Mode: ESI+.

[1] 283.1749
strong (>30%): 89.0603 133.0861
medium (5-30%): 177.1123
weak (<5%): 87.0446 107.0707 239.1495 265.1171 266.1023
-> Level 2: Hexaethylene glycol | C12H26O7 | [M+H]+ | C(CO)OCCOCCOCCOCCOCCO. tR 167 s.

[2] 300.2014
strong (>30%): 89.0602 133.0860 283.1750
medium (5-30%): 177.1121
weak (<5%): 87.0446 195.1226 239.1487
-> Best structure, with high confidence: Hexaethylene glycol, OCCOCCOCCOCCOCCOCCO (C12H26O7, [M+NH4]+). tR 168 s.
Chance of each structure for C12H26O7 [M+NH4]+: Hexaethylene glycol, OCCOCCOCCOCCOCCOCCO, p=0.95 | something else, p=0.05

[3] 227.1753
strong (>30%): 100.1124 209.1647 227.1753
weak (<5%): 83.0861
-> Composition C12H23N2O2+; not identified further. tR 170 s.

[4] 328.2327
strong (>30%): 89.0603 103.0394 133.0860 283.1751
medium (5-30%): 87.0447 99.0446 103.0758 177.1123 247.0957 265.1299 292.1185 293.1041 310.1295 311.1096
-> C14H34NO7+; most likely C14H30O7 as [M+NH4]+. No structure assigned. tR 171 s.

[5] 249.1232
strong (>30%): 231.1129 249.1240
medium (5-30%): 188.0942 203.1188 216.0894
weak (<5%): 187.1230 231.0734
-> C13H17N2O3+; most likely C13H16N2O3 as [M+H]+. No structure assigned. tR 171 s.
Chance of each structure for C13H16N2O3 [M+H]+: CC1=C(N2CC2)C(=O)C(CCO)=C(N2CC2)C1=O, p=0.07 | Cc1c(CO)c2c(n1C)C(=O)C=C(N(C)C)C2=O, p=0.07 | something else, p=0.86

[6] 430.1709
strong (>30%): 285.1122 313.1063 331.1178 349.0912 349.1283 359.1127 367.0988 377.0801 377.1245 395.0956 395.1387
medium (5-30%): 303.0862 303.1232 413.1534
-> C19H28NO10+; most likely C19H24O10 as [M+NH4]+. No structure assigned. tR 173 s.

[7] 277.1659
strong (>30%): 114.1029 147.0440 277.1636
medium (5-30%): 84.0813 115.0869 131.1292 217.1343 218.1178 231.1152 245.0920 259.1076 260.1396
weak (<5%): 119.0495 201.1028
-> Formula C14H20N4O2, ion [M+H]+. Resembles Coumaroyl agmatine (NC(N)=NCCCCNC(=O)C=Cc1ccc(O)cc1) but not peak for peak; possibly an isomer. tR 173 s.

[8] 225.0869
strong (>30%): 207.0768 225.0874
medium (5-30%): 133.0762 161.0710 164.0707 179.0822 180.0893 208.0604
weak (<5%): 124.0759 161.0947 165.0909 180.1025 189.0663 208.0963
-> C10H13N2O4+; most likely C10H12N2O4 as [M+H]+. No structure assigned. tR 173 s.

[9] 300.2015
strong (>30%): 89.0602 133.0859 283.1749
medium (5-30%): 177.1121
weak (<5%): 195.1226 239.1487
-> Best structure, with high confidence: Hexaethylene glycol, OCCOCCOCCOCCOCCOCCO (C12H26O7, [M+NH4]+). tR 174 s.
Chance of each structure for C12H26O7 [M+NH4]+: Hexaethylene glycol, OCCOCCOCCOCCOCCOCCO, p=0.95 | something else, p=0.05

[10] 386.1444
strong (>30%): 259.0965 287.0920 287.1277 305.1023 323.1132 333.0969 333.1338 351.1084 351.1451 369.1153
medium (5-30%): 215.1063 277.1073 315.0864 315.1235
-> Composition C17H24NO9+; not identified further. tR 175 s.

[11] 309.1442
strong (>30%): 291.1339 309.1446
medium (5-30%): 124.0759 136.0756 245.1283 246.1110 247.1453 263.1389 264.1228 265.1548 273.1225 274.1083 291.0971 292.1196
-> Composition C15H21N2O5+; not identified further. tR 175 s.

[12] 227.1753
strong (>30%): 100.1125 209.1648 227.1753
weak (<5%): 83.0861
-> Composition C12H23N2O2+; not identified further. tR 176 s.

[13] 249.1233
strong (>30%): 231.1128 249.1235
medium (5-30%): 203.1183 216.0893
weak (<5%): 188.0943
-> C13H17N2O3+; most likely C13H16N2O3 as [M+H]+. No structure assigned. tR 177 s.
Chance of each structure for C13H16N2O3 [M+H]+: Cc1c(N)c(O)c2c(C)c3n(c2c1O)CCC3O, p=0.05 | Cc1c(CO)c2c(n1C)C(=O)C=C(N(C)C)C2=O, p=0.05 | CC1=C(N2CC2)C(=O)C(CCO)=C(N2CC2)C1=O, p=0.03 | something else, p=0.87

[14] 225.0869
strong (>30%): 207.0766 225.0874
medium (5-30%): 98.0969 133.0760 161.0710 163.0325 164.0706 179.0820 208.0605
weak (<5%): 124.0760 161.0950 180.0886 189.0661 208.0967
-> C10H13N2O4+; most likely C10H12N2O4 as [M+H]+. No structure assigned. tR 179 s.

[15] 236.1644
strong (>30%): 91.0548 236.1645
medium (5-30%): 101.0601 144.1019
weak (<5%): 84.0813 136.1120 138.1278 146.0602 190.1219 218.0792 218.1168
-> C14H22NO2+; most likely C14H22NO2 as [M]+. No structure assigned. tR 180 s.
Chance of each structure for C14H22NO2 [M]+: C[N+](C)(CCCCC(=O)O)Cc1ccccc1 (in silico), p=0.17 | something else, p=0.83

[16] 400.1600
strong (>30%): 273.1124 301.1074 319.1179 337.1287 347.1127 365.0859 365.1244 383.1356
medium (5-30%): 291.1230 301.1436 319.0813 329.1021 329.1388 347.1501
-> Composition C18H26NO9+; not identified further. tR 181 s.

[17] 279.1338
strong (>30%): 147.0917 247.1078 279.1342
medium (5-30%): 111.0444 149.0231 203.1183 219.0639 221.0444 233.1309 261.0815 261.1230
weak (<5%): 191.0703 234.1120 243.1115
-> C14H19N2O4+; most likely C14H18N2O4 as [M+H]+. No structure assigned. tR 181 s.
Chance of each structure for C14H18N2O4 [M+H]+: alpha-ribazole, Cc1cc2ncn(C3OC(CO)C(O)C3O)c2cc1C, p=0.12 | something else, p=0.88

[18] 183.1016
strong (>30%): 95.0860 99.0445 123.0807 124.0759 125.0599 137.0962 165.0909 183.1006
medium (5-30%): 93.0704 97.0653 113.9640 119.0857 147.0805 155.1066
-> C10H15O3+; most likely C10H14O3 as [M+H]+. No structure assigned. tR 182 s.

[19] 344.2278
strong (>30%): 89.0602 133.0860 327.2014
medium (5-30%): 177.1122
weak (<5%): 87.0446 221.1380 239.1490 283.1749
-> Best structure, with high confidence: heptaethylene glycol, OCCOCCOCCOCCOCCOCCOCCO (C14H30O8, [M+NH4]+). tR 183 s.
Chance of each structure for C14H30O8 [M+NH4]+: heptaethylene glycol, OCCOCCOCCOCCOCCOCCOCCO, p=0.96 | something else, p=0.04

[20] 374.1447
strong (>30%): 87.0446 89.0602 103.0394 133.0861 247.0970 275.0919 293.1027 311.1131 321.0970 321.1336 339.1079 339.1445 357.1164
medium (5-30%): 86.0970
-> Composition C16H24NO9+; not identified further. tR 183 s.

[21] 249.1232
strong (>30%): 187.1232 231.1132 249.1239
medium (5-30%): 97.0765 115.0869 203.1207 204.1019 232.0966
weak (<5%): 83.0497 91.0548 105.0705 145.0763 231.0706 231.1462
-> C13H17N2O3+; most likely C13H16N2O3 as [M+H]+. No structure assigned. tR 184 s.

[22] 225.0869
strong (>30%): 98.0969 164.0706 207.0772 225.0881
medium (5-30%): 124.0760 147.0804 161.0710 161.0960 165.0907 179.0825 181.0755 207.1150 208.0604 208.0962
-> C10H13N2O4+; most likely C10H12N2O4 as [M+H]+. No structure assigned. tR 185 s.

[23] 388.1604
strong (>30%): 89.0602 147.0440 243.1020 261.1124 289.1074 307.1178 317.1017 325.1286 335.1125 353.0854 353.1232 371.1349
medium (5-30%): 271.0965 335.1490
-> C17H26NO9+; most likely C17H22O9 as [M+NH4]+. No structure assigned. tR 186 s.

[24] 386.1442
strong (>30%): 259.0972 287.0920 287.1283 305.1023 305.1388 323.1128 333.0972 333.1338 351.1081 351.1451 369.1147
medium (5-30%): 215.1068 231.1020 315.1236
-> C17H24NO9+; most likely C17H20O9 as [M+NH4]+. No structure assigned. tR 187 s.

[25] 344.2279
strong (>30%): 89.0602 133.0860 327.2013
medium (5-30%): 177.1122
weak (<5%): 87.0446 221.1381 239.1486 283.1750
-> Best structure, with high confidence: heptaethylene glycol, OCCOCCOCCOCCOCCOCCOCCO (C14H30O8, [M+NH4]+). tR 189 s.
Chance of each structure for C14H30O8 [M+NH4]+: heptaethylene glycol, OCCOCCOCCOCCOCCOCCOCCO, p=0.96 | something else, p=0.04

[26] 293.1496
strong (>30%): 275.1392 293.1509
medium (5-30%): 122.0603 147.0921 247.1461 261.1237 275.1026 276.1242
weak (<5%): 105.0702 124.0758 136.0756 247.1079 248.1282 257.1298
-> Composition C15H21N2O4+; not identified further. tR 189 s.

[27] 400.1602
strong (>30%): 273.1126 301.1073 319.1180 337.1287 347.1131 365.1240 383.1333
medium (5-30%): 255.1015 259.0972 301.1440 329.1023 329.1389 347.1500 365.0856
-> C18H26NO9+; most likely C18H22O9 as [M+NH4]+. No structure assigned. tR 189 s.

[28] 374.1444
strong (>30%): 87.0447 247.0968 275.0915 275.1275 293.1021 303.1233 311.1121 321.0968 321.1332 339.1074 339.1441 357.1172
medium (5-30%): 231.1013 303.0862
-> C16H24NO9+; most likely C16H20O9 as [M+NH4]+. No structure assigned. tR 190 s.

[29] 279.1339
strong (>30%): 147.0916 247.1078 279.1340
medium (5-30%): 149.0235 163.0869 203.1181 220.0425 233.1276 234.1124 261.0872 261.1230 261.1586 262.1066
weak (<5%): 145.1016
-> C14H19N2O4+; most likely C14H18N2O4 as [M+H]+. No structure assigned. tR 190 s.
Chance of each structure for C14H18N2O4 [M+H]+: alpha-ribazole, Cc1cc2ncn(C3OC(CO)C(O)C3O)c2cc1C, p=0.13 | something else, p=0.87

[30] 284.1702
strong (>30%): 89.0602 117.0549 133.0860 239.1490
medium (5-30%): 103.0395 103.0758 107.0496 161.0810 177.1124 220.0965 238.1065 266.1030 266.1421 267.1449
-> C11H26NO7+; most likely C11H22O7 as [M+NH4]+. No structure assigned. tR 192 s.
Chance of each structure for C11H22O7 [M+NH4]+: O=COCCOCCOCCOCCOCCO (in silico), p=0.10 | COC(=O)COCCOCCOCCOCCO, p=0.04 | something else, p=0.86

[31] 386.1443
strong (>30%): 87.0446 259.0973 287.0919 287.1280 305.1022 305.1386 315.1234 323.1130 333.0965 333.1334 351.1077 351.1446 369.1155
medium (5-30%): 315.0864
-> C17H24NO9+; most likely C17H20O9 as [M+NH4]+. No structure assigned. tR 193 s.

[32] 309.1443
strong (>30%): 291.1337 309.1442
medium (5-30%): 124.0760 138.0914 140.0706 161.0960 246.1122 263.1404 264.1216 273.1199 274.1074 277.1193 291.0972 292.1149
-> Composition C15H21N2O5+; not identified further. tR 194 s.

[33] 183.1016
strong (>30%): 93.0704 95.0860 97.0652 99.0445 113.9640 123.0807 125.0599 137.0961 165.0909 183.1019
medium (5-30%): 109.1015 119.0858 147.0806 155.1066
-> Composition C10H15O3+; not identified further. tR 194 s.

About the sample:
Source given for the study: environmental samples
Instrument: Q Exactive
Preparation in this study: Seawater (400 mL) solid phase extraction on PPL cartridges, eluted with 100% methanol; reverse phase C18 LC-MS/MS on Q Exactive.
Sample metadata: extract: solid phase extraction (PPL), methanol elution; depth (m): 15; method: C18 reverse phase, Q Exactive; material: seawater dissolved organic matter; setting: nearshore
Study: DOM samples from Aruba 2019
